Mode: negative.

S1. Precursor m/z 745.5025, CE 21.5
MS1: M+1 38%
strong (>30%): 253.2170 [C16H29O2-] 745.5049 [precursor]
medium (5-30%): 281.2481 [C18H33O2-]
weak (<5%): 81.9819 201.8356 343.0246 343.6760 449.1442
Annotation?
Tentative composition C40H74O10P-. It comes off at 11.9 min.

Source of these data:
Organism or sample type: Solanum lycopersicum
Acquired on: Thermo Q Exactive Plus Orbitrap
Study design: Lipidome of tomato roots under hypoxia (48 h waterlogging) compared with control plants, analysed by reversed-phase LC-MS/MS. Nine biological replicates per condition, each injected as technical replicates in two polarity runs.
Sample metadata: material: roots; treatment: control (no waterlogging); method: C30 reversed phase, negative mode; strain: Moneymaker; extract: isopropanol/chloroform/methanol lipid extraction
Study: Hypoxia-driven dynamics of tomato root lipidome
